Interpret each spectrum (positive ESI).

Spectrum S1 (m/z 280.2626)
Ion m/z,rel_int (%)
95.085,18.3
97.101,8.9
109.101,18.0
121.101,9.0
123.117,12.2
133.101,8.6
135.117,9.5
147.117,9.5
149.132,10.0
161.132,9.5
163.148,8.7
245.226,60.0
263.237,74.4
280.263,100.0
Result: Composition C18H34NO+; not identified further. Eluted at 19.4 min.
Peak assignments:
  m/z 280.263 C18H34NO+ (precursor)
  m/z 263.237 C18H31O+
  m/z 245.226 C18H29+
  m/z 163.148 C12H19+
  m/z 149.132 C11H17+
  m/z 147.117 C11H15+
  m/z 135.117 C10H15+
  m/z 133.101 C10H13+
  m/z 123.117 C9H15+
  m/z 121.101 C9H13+
  m/z 109.101 C8H13+
  m/z 97.101 C7H13+
  m/z 95.085 C7H11+

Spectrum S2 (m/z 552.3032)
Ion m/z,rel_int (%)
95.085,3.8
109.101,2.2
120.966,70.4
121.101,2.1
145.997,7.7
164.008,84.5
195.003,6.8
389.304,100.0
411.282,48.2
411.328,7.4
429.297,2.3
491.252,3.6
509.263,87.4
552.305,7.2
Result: [M+Na]+ of LPE 22:4, C27H48NO7P. Eluted at 19.1 min.
Peak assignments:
  m/z 552.305 C27H48NNaO7P+ (precursor)
  m/z 509.263 C25H43NaO7P+
  m/z 389.304 C25H41O3+
  m/z 195.003 C3H9NaO6P+
  m/z 164.008 C2H8NNaO4P+
  m/z 145.997 C2H6NNaO3P+

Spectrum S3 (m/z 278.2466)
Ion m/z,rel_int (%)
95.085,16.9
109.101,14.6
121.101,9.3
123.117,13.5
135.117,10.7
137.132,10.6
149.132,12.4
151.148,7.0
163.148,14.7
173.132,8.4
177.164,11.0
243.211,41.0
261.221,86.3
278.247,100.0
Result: Composition C18H32NO+; not identified further. Eluted at 20.0 min.
Peak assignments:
  m/z 278.247 C18H32NO+ (precursor)
  m/z 261.221 C18H29O+
  m/z 243.211 C18H27+
  m/z 177.164 C13H21+
  m/z 163.148 C12H19+
  m/z 151.148 C11H19+
  m/z 149.132 C11H17+
  m/z 137.132 C10H17+
  m/z 135.117 C10H15+
  m/z 123.117 C9H15+
  m/z 121.101 C9H13+
  m/z 109.101 C8H13+
  m/z 95.085 C7H11+

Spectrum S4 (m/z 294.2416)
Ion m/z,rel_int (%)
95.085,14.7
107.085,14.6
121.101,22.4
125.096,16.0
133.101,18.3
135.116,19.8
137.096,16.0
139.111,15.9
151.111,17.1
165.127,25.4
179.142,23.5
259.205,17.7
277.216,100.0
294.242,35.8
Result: Composition C18H32NO2+; not identified further. Eluted at 15.8 min.
Peak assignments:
  m/z 294.242 C18H32NO2+ (precursor)
  m/z 277.216 C18H29O2+
  m/z 259.205 C18H27O+
  m/z 179.142 C12H19O+
  m/z 165.127 C11H17O+
  m/z 151.111 C10H15O+
  m/z 139.111 C9H15O+
  m/z 137.096 C9H13O+
  m/z 135.116 C10H15+
  m/z 133.101 C10H13+
  m/z 125.096 C8H13O+
  m/z 121.101 C9H13+
  m/z 107.085 C8H11+
  m/z 95.085 C7H11+

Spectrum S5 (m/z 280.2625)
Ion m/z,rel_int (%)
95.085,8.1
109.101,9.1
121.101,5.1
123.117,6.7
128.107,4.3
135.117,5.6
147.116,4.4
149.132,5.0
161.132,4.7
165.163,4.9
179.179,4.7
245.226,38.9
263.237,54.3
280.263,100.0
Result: Composition C18H34NO+; not identified further. Likely class: Fatty Acyls. Eluted at 14.9 min.
Peak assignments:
  m/z 280.263 C18H34NO+ (precursor)
  m/z 263.237 C18H31O+
  m/z 245.226 C18H29+
  m/z 179.179 C13H23+
  m/z 165.163 C12H21+
  m/z 149.132 C11H17+
  m/z 147.116 C11H15+
  m/z 135.117 C10H15+
  m/z 128.107 C7H14NO+
  m/z 123.117 C9H15+
  m/z 121.101 C9H13+
  m/z 109.101 C8H13+
  m/z 95.085 C7H11+

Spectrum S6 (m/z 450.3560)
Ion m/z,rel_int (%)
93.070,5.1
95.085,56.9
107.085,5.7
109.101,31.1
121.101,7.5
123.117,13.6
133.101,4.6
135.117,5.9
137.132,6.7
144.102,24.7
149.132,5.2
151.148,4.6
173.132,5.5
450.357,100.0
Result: Composition C27H48NO4+; not identified further. Eluted at 16.3 min.
Peak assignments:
  m/z 450.357 C27H48NO4+ (precursor)
  m/z 173.132 C13H17+
  m/z 151.148 C11H19+
  m/z 149.132 C11H17+
  m/z 144.102 C7H14NO2+
  m/z 137.132 C10H17+
  m/z 135.117 C10H15+
  m/z 133.101 C10H13+
  m/z 123.117 C9H15+
  m/z 121.101 C9H13+
  m/z 109.101 C8H13+
  m/z 107.085 C8H11+
  m/z 95.085 C7H11+
  m/z 93.070 C7H9+

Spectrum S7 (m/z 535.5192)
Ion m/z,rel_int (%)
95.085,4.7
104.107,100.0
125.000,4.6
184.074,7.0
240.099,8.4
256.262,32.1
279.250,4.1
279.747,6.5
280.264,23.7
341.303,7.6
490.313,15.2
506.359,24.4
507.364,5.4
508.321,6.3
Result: Composition C34H67N2O2+; not identified further. Eluted at 22.9 min.
Ranked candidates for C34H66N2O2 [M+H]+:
  14% N-[(E)-2-(hexadecanoylamino)ethenyl]hexadecanamide, CCCCCCCCCCCCCCCC(=O)NC=CNC(=O)CCCCCCCCCCCCCCC
  4% C=C(NC(=O)CCCCCCCCCCCCCCC)NC(=O)CCCCCCCCCCCCCCC (in silico)
  82% other
Peak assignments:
  m/z 280.264 C18H34NO+
  m/z 256.262 C16H34NO+
  m/z 104.107 C5H14NO+
  m/z 95.085 C7H11+

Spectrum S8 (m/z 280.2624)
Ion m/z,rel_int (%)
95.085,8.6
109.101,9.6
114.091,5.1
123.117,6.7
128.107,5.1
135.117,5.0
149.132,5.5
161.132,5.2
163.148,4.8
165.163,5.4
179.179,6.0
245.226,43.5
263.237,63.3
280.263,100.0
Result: Composition C18H34NO+; not identified further. Eluted at 16.9 min.
Peak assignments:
  m/z 280.263 C18H34NO+ (precursor)
  m/z 263.237 C18H31O+
  m/z 245.226 C18H29+
  m/z 179.179 C13H23+
  m/z 165.163 C12H21+
  m/z 163.148 C12H19+
  m/z 149.132 C11H17+
  m/z 135.117 C10H15+
  m/z 128.107 C7H14NO+
  m/z 123.117 C9H15+
  m/z 114.091 C6H12NO+
  m/z 109.101 C8H13+
  m/z 95.085 C7H11+

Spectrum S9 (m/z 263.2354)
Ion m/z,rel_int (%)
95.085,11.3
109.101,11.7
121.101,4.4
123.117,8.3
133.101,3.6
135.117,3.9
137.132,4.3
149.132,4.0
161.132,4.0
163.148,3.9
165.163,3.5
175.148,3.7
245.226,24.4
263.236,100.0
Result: Composition C18H31O+; not identified further. Likely class: Fatty Acyls. Eluted at 23.3 min.
Peak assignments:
  m/z 263.236 C18H31O+ (precursor)
  m/z 245.226 C18H29+
  m/z 175.148 C13H19+
  m/z 165.163 C12H21+
  m/z 163.148 C12H19+
  m/z 161.132 C12H17+
  m/z 149.132 C11H17+
  m/z 137.132 C10H17+
  m/z 135.117 C10H15+
  m/z 133.101 C10H13+
  m/z 123.117 C9H15+
  m/z 121.101 C9H13+
  m/z 109.101 C8H13+
  m/z 95.085 C7H11+

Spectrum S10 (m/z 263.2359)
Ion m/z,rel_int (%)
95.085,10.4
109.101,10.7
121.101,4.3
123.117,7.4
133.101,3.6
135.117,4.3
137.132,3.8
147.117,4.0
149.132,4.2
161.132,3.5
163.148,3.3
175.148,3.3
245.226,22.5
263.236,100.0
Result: Composition C18H31O+; not identified further. Likely class: Fatty Acyls. Eluted at 16.3 min.
Peak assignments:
  m/z 263.236 C18H31O+ (precursor)
  m/z 245.226 C18H29+
  m/z 175.148 C13H19+
  m/z 163.148 C12H19+
  m/z 161.132 C12H17+
  m/z 149.132 C11H17+
  m/z 147.117 C11H15+
  m/z 137.132 C10H17+
  m/z 135.117 C10H15+
  m/z 133.101 C10H13+
  m/z 123.117 C9H15+
  m/z 121.101 C9H13+
  m/z 109.101 C8H13+
  m/z 95.085 C7H11+

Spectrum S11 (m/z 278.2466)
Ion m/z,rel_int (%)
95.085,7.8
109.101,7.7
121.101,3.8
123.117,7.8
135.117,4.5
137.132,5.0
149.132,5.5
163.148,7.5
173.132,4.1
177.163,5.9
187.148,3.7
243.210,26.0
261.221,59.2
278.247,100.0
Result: Composition C18H32NO+; not identified further. Eluted at 19.0 min.
Peak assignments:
  m/z 278.247 C18H32NO+ (precursor)
  m/z 261.221 C18H29O+
  m/z 243.210 C18H27+
  m/z 177.163 C13H21+
  m/z 163.148 C12H19+
  m/z 149.132 C11H17+
  m/z 137.132 C10H17+
  m/z 135.117 C10H15+
  m/z 123.117 C9H15+
  m/z 121.101 C9H13+
  m/z 109.101 C8H13+
  m/z 95.085 C7H11+

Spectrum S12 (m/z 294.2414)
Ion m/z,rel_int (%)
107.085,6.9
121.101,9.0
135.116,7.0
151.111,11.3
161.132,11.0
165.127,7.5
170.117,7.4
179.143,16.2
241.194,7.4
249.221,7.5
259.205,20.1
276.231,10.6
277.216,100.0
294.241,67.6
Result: Composition C18H32NO2+; not identified further. Eluted at 17.0 min.
Peak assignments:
  m/z 294.241 C18H32NO2+ (precursor)
  m/z 277.216 C18H29O2+
  m/z 276.231 C18H30NO+
  m/z 259.205 C18H27O+
  m/z 249.221 C17H29O+
  m/z 241.194 C18H25+
  m/z 179.143 C12H19O+
  m/z 170.117 C9H16NO2+
  m/z 165.127 C11H17O+
  m/z 161.132 C12H17+
  m/z 151.111 C10H15O+
  m/z 135.116 C10H15+
  m/z 121.101 C9H13+
  m/z 107.085 C8H11+

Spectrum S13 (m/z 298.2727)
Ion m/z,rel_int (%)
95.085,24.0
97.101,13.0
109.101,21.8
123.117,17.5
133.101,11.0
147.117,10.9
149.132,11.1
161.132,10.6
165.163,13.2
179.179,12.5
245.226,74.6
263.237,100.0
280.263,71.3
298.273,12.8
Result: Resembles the [M+H]+ spectrum of FA 18:2 (m/z 281.2475); the precursor differs by +H3N. Ion formula C18H36NO2+. The link is tentative. Eluted at 16.5 min.
Peak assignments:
  m/z 298.273 C18H36NO2+ (precursor)
  m/z 280.263 C18H34NO+
  m/z 263.237 C18H31O+
  m/z 245.226 C18H29+
  m/z 179.179 C13H23+
  m/z 165.163 C12H21+
  m/z 161.132 C12H17+
  m/z 149.132 C11H17+
  m/z 147.117 C11H15+
  m/z 133.101 C10H13+
  m/z 123.117 C9H15+
  m/z 109.101 C8H13+
  m/z 97.101 C7H13+
  m/z 95.085 C7H11+

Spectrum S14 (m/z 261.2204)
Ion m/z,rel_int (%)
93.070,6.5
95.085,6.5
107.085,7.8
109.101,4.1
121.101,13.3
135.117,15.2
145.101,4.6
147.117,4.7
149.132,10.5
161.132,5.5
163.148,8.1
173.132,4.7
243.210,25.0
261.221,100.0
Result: Composition C18H29O+; not identified further. Eluted at 19.8 min.
Peak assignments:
  m/z 261.221 C18H29O+ (precursor)
  m/z 243.210 C18H27+
  m/z 173.132 C13H17+
  m/z 163.148 C12H19+
  m/z 161.132 C12H17+
  m/z 149.132 C11H17+
  m/z 147.117 C11H15+
  m/z 145.101 C11H13+
  m/z 135.117 C10H15+
  m/z 121.101 C9H13+
  m/z 109.101 C8H13+
  m/z 107.085 C8H11+
  m/z 95.085 C7H11+
  m/z 93.070 C7H9+

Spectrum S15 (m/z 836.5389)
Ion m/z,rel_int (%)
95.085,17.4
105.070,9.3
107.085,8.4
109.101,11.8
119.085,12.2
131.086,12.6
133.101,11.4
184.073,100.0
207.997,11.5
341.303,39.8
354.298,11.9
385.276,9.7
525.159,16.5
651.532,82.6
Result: Lipid: PS 40:6 (C46H78NO10P, [M+H]+). Eluted at 22.5 min.
Peak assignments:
  m/z 354.298 C21H40NO3+
  m/z 341.303 C21H41O3+
  m/z 133.101 C10H13+
  m/z 131.086 C10H11+
  m/z 119.085 C9H11+
  m/z 109.101 C8H13+
  m/z 107.085 C8H11+
  m/z 105.070 C8H9+
  m/z 95.085 C7H11+

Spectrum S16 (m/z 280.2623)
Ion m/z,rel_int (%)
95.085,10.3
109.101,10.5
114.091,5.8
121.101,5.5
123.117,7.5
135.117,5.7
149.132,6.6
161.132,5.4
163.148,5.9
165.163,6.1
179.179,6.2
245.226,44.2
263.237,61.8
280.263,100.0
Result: Composition C18H34NO+; not identified further. Likely class: Fatty Acyls. Eluted at 18.1 min.
Peak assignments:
  m/z 280.263 C18H34NO+ (precursor)
  m/z 263.237 C18H31O+
  m/z 245.226 C18H29+
  m/z 179.179 C13H23+
  m/z 165.163 C12H21+
  m/z 163.148 C12H19+
  m/z 149.132 C11H17+
  m/z 135.117 C10H15+
  m/z 123.117 C9H15+
  m/z 121.101 C9H13+
  m/z 114.091 C6H12NO+
  m/z 109.101 C8H13+
  m/z 95.085 C7H11+

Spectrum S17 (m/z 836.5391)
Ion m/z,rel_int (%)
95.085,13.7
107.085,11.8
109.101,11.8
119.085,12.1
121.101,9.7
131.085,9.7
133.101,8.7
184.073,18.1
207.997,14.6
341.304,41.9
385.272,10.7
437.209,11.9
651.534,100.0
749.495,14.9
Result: PS 40:6, C46H78NO10P, [M+H]+; phosphatidylserine by its class-specific fragments. Eluted at 16.9 min.
Peak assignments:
  m/z 341.304 C21H41O3+
  m/z 133.101 C10H13+
  m/z 131.085 C10H11+
  m/z 121.101 C9H13+
  m/z 119.085 C9H11+
  m/z 109.101 C8H13+
  m/z 107.085 C8H11+
  m/z 95.085 C7H11+

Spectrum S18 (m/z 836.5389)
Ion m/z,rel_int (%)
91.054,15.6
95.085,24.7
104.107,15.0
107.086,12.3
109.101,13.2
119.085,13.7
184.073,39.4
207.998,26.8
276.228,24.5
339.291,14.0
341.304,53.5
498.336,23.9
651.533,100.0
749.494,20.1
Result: Fragments are those of a phosphatidylserine. Mass fits PS 40:6, C46H78NO10P, as [M+H]+. Eluted at 19.1 min.
Peak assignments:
  m/z 341.304 C21H41O3+
  m/z 339.291 C24H37N+•
  m/z 119.085 C9H11+
  m/z 109.101 C8H13+
  m/z 107.086 C8H11+
  m/z 95.085 C7H11+
  m/z 91.054 C7H7+

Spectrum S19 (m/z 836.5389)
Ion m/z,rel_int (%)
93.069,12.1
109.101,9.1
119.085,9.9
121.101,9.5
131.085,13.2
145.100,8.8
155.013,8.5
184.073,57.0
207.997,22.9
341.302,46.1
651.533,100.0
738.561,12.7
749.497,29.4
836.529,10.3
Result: Lipid: PS 40:6 (C46H78NO10P, [M+H]+). Sum composition; the individual chains are not resolved. Eluted at 20.1 min.
Peak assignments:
  m/z 145.100 C11H13+
  m/z 131.085 C10H11+
  m/z 121.101 C9H13+
  m/z 119.085 C9H11+
  m/z 109.101 C8H13+
  m/z 93.069 C7H9+

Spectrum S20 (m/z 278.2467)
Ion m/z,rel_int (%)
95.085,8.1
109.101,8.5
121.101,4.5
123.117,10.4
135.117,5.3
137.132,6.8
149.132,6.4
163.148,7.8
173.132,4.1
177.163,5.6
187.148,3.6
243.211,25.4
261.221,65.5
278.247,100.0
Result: Composition C18H32NO+; not identified further. Eluted at 17.3 min.
Peak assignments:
  m/z 278.247 C18H32NO+ (precursor)
  m/z 261.221 C18H29O+
  m/z 243.211 C18H27+
  m/z 177.163 C13H21+
  m/z 163.148 C12H19+
  m/z 149.132 C11H17+
  m/z 137.132 C10H17+
  m/z 135.117 C10H15+
  m/z 123.117 C9H15+
  m/z 121.101 C9H13+
  m/z 109.101 C8H13+
  m/z 95.085 C7H11+

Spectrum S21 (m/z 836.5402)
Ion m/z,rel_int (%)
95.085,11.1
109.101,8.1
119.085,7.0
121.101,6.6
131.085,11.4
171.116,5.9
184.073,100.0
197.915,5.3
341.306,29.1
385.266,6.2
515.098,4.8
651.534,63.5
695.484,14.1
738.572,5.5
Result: phosphatidylserine; PS 40:6; C46H78NO10P; [M+H]+. Eluted at 23.6 min.
Peak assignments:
  m/z 341.306 C21H41O3+
  m/z 171.116 C13H15+
  m/z 131.085 C10H11+
  m/z 121.101 C9H13+
  m/z 119.085 C9H11+
  m/z 109.101 C8H13+
  m/z 95.085 C7H11+

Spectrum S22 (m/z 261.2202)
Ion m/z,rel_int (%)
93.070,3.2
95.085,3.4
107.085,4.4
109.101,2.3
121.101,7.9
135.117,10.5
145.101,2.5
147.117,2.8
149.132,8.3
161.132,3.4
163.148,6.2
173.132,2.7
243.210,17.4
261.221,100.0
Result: Composition C18H29O+; not identified further. Eluted at 17.4 min.
Peak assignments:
  m/z 261.221 C18H29O+ (precursor)
  m/z 243.210 C18H27+
  m/z 173.132 C13H17+
  m/z 163.148 C12H19+
  m/z 161.132 C12H17+
  m/z 149.132 C11H17+
  m/z 147.117 C11H15+
  m/z 145.101 C11H13+
  m/z 135.117 C10H15+
  m/z 121.101 C9H13+
  m/z 109.101 C8H13+
  m/z 107.085 C8H11+
  m/z 95.085 C7H11+
  m/z 93.070 C7H9+

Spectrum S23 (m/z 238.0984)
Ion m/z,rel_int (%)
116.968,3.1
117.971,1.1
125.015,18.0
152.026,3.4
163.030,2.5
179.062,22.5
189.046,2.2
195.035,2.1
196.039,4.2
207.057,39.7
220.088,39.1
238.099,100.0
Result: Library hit: Ketamine; C13H16ClNO; [M+H]+; CNC1(c2ccccc2Cl)CCCCC1=O. A positional isomer or stereoisomer could give the same spectrum. Eluted at 16.2 min.
Peak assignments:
  m/z 238.099 C13H17ClNO+ (precursor)
  m/z 220.088 C13H15ClN+
  m/z 207.057 C12H12ClO+
  m/z 189.046 C12H10Cl+
  m/z 179.062 C11H12Cl+
  m/z 163.030 C10H8Cl+
  m/z 152.026 C8H7ClN+
  m/z 125.015 C7H6Cl+ chlorobenzyl

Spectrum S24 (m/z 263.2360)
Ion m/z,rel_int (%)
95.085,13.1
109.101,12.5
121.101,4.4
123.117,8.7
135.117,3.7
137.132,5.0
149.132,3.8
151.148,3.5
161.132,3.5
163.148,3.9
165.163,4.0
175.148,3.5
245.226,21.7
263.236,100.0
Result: Composition C18H31O+; not identified further. Eluted at 20.4 min.
Peak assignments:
  m/z 263.236 C18H31O+ (precursor)
  m/z 245.226 C18H29+
  m/z 175.148 C13H19+
  m/z 165.163 C12H21+
  m/z 163.148 C12H19+
  m/z 161.132 C12H17+
  m/z 151.148 C11H19+
  m/z 149.132 C11H17+
  m/z 137.132 C10H17+
  m/z 135.117 C10H15+
  m/z 123.117 C9H15+
  m/z 121.101 C9H13+
  m/z 109.101 C8H13+
  m/z 95.085 C7H11+

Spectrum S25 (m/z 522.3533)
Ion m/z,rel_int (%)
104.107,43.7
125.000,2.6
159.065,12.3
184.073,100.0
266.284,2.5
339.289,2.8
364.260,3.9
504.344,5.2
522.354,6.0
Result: LPC 18:1, C26H52NO7P, [M+H]+; lysophosphatidylcholine by its class-specific fragments. Eluted at 19.7 min.
Peak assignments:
  m/z 522.354 C26H53NO7P+ (precursor)
  m/z 504.344 C26H51NO6P+
  m/z 184.073 C5H15NO4P+
  m/z 159.065 C7H11O4+
  m/z 104.107 C5H14NO+

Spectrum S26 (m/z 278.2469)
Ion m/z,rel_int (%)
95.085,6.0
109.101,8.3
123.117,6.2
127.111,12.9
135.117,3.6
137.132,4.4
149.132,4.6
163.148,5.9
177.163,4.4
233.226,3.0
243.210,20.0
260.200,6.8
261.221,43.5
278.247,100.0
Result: Composition C18H32NO+; not identified further. Eluted at 16.2 min.
Peak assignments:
  m/z 278.247 C18H32NO+ (precursor)
  m/z 261.221 C18H29O+
  m/z 243.210 C18H27+
  m/z 233.226 C17H29+
  m/z 177.163 C13H21+
  m/z 163.148 C12H19+
  m/z 149.132 C11H17+
  m/z 137.132 C10H17+
  m/z 135.117 C10H15+
  m/z 127.111 C8H15O+
  m/z 123.117 C9H15+
  m/z 109.101 C8H13+
  m/z 95.085 C7H11+

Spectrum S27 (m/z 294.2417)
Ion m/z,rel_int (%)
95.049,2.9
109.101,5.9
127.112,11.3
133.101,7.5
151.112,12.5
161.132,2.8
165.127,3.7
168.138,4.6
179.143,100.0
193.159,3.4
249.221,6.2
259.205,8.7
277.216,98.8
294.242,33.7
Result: Composition C18H32NO2+; not identified further. Eluted at 18.2 min.
Peak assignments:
  m/z 294.242 C18H32NO2+ (precursor)
  m/z 277.216 C18H29O2+
  m/z 259.205 C18H27O+
  m/z 249.221 C17H29O+
  m/z 179.143 C12H19O+
  m/z 168.138 C10H18NO+
  m/z 151.112 C10H15O+
  m/z 133.101 C10H13+
  m/z 127.112 C8H15O+
  m/z 109.101 C8H13+

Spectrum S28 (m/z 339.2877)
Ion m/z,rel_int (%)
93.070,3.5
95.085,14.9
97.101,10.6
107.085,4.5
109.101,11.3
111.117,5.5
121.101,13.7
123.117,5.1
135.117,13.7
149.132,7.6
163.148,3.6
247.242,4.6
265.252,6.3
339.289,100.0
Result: Composition C21H39O3+; not identified further. Eluted at 18.6 min.
Peak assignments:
  m/z 339.289 C21H39O3+ (precursor)
  m/z 265.252 C18H33O+
  m/z 247.242 C18H31+
  m/z 163.148 C12H19+
  m/z 149.132 C11H17+
  m/z 135.117 C10H15+
  m/z 123.117 C9H15+
  m/z 121.101 C9H13+
  m/z 111.117 C8H15+
  m/z 109.101 C8H13+
  m/z 107.085 C8H11+
  m/z 97.101 C7H13+
  m/z 95.085 C7H11+
  m/z 93.070 C7H9+

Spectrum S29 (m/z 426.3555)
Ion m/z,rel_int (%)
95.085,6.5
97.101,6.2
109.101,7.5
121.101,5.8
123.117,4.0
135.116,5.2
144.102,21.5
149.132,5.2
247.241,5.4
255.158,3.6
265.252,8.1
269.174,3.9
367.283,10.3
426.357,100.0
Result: Composition C25H48NO4+; not identified further. Eluted at 18.7 min.
Peak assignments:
  m/z 426.357 C25H48NO4+ (precursor)
  m/z 367.283 C22H39O4+
  m/z 269.174 C15H25O4+
  m/z 265.252 C18H33O+
  m/z 255.158 C14H23O4+
  m/z 247.241 C18H31+
  m/z 149.132 C11H17+
  m/z 144.102 C7H14NO2+
  m/z 135.116 C10H15+
  m/z 123.117 C9H15+
  m/z 121.101 C9H13+
  m/z 109.101 C8H13+
  m/z 97.101 C7H13+
  m/z 95.085 C7H11+

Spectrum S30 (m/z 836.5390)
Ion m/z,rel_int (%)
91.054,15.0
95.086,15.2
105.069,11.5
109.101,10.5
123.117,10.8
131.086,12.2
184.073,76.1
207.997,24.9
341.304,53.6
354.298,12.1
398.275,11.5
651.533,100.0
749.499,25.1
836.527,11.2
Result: Level 3: PS 40:6 | C46H78NO10P | [M+H]+. Eluted at 21.3 min.
Peak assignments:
  m/z 354.298 C21H40NO3+
  m/z 341.304 C21H41O3+
  m/z 131.086 C10H11+
  m/z 123.117 C9H15+
  m/z 109.101 C8H13+
  m/z 105.069 C8H9+
  m/z 95.086 C7H11+
  m/z 91.054 C7H7+

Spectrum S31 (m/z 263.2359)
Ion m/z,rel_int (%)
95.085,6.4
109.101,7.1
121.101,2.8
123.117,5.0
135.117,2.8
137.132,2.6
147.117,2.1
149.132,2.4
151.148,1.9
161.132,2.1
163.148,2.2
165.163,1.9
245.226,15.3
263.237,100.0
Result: Composition C18H31O+; not identified further. Eluted at 18.4 min.
Peak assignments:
  m/z 263.237 C18H31O+ (precursor)
  m/z 245.226 C18H29+
  m/z 165.163 C12H21+
  m/z 163.148 C12H19+
  m/z 161.132 C12H17+
  m/z 151.148 C11H19+
  m/z 149.132 C11H17+
  m/z 147.117 C11H15+
  m/z 137.132 C10H17+
  m/z 135.117 C10H15+
  m/z 123.117 C9H15+
  m/z 121.101 C9H13+
  m/z 109.101 C8H13+
  m/z 95.085 C7H11+

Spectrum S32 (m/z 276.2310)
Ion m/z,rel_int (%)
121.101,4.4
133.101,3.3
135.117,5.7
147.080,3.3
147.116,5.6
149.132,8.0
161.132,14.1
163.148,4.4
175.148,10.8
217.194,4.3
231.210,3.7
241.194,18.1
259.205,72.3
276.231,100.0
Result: Composition C18H30NO+; not identified further. Eluted at 16.6 min.
Peak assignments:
  m/z 276.231 C18H30NO+ (precursor)
  m/z 259.205 C18H27O+
  m/z 241.194 C18H25+
  m/z 231.210 C17H27+
  m/z 217.194 C16H25+
  m/z 175.148 C13H19+
  m/z 163.148 C12H19+
  m/z 161.132 C12H17+
  m/z 149.132 C11H17+
  m/z 147.116 C11H15+
  m/z 147.080 C10H11O+
  m/z 135.117 C10H15+
  m/z 133.101 C10H13+
  m/z 121.101 C9H13+

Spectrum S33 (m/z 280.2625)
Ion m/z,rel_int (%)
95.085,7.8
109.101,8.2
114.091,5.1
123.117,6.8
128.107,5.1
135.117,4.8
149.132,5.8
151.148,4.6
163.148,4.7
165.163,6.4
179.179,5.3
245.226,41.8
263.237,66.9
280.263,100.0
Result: Composition C18H34NO+; not identified further. Likely class: Fatty Acyls. Eluted at 23.6 min.
Peak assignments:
  m/z 280.263 C18H34NO+ (precursor)
  m/z 263.237 C18H31O+
  m/z 245.226 C18H29+
  m/z 179.179 C13H23+
  m/z 165.163 C12H21+
  m/z 163.148 C12H19+
  m/z 151.148 C11H19+
  m/z 149.132 C11H17+
  m/z 135.117 C10H15+
  m/z 128.107 C7H14NO+
  m/z 123.117 C9H15+
  m/z 114.091 C6H12NO+
  m/z 109.101 C8H13+
  m/z 95.085 C7H11+

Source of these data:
Source: Mus musculus
Acquired on: LTQ Orbitrap Velos
Material: brain cortex
Extract: MPLEx chloroform/methanol, lipid phase
Time: 6 days
Strain: C57BL/6J
Treatment: wild-type West Nile virus
Method: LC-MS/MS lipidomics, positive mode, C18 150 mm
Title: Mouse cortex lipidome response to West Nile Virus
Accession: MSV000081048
